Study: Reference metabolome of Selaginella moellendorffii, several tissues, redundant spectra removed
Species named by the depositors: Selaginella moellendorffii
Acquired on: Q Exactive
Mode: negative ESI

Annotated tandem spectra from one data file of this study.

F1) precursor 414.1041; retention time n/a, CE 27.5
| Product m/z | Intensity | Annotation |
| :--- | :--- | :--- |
| 136.040 | 999 | C7H6NO2- |
| 414.104 | 400 | C17H20NO11- (precursor) |
| 115.003 | 121 | C4H3O4- |
| 208.061 | 104 | C10H10NO4- |
| 164.071 | 68 | C9H10NO2- |
| 252.051 | 63 | C11H10NO6- loss of C6H10O5 |
| 71.014 | 61 | C3H3O2- |
| 137.024 | 39 |  |
| 118.030 | 25 |  |
| 93.034 | 20 |  |
-> Ion C17H20NO11-, likely [M-H]- of C17H21NO11; structure open. Likely class: Carboxylic acids and derivatives. Confidence 1.00.
Possible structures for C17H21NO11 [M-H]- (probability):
  O=C(O)CC(NC(=O)c1ccccc1OC1OC(CO)C(O)C(O)C1O)C(=O)O (in silico) 0.22
  none of these 0.78

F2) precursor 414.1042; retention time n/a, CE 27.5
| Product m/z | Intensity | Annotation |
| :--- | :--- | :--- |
| 136.040 | 999 | C7H6NO2- |
| 414.104 | 389 | C17H20NO11- (precursor) |
| 115.003 | 111 | C4H3O4- |
| 208.061 | 104 | C10H10NO4- |
| 164.072 | 80 | C9H10NO2- |
| 252.051 | 75 | C11H10NO6- loss of C6H10O5 |
| 71.014 | 55 | C3H3O2- |
| 137.024 | 48 | C7H5O3- |
| 118.029 | 37 |  |
| 93.034 | 30 |  |
-> Ion C17H20NO11-, likely [M-H]- of C17H21NO11; structure open. Likely class: Carboxylic acids and derivatives. Confidence 1.00.
Possible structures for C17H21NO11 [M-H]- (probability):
  O=C(O)CC(NC(=O)c1ccccc1OC1OC(CO)C(O)C(O)C1O)C(=O)O (in silico) 0.22
  none of these 0.78

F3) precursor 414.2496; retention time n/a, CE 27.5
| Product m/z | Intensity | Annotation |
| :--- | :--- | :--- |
| 414.250 | 999 | C21H36NO7- (precursor) |
| 236.166 | 913 | C14H22NO2- loss of C7H14O5 |
| 157.087 | 767 | C8H13O3- |
| 140.108 | 571 | C8H14NO- |
| 396.238 | 393 |  |
| 234.150 | 298 | C14H20NO2- loss of C7H16O5 |
| 352.248 | 275 |  |
| 115.076 | 181 | C6H11O2- |
| 224.165 | 162 | C13H22NO2- loss of C8H14O5 |
| 254.176 | 136 | C14H24NO3- loss of C7H12O4 |
-> Ion C21H36NO7-, likely [M-H]- of C21H37NO7; structure open. Confidence 0.75.

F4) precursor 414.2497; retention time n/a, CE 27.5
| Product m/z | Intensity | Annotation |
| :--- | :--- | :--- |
| 111.081 | 999 | C7H11O- |
| 414.251 | 826 | C21H36NO7- (precursor) |
| 178.160 | 500 | C12H20N- |
| 352.250 | 227 | C20H34NO4- loss of CH2O3 |
| 173.082 | 154 | C8H13O4- |
| 83.050 | 89 | C5H7O- |
| 384.238 | 85 |  |
| 198.113 | 76 | C10H16NO3- |
| 396.240 | 70 | C21H34NO6- loss of H2O |
| 59.014 | 43 | C2H3O2- |
-> Best ion formula, uncertain: C21H36NO7-. Confidence 0.83.

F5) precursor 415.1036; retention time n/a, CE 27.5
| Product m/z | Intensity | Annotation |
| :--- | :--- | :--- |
| 237.092 | 999 | C16H13O2- loss of C5H6O7 |
| 299.093 | 622 | C17H15O5- loss of C4H4O4 |
| 341.103 | 393 | C19H17O6- loss of C2H2O3 |
| 249.092 | 271 | C17H13O2- loss of C4H6O7 |
| 281.082 | 238 | C17H13O4- loss of C4H6O5 |
| 119.050 | 206 | C8H7O- |
| 311.092 | 184 | C18H15O5- loss of C3H4O4 |
| 59.014 | 171 | C2H3O2- |
| 293.082 | 158 | C18H13O4- loss of C3H6O5 |
| 353.103 | 109 | C20H17O6- loss of CH2O3 |
-> The ion is C21H19O9-. Confidence 0.98.
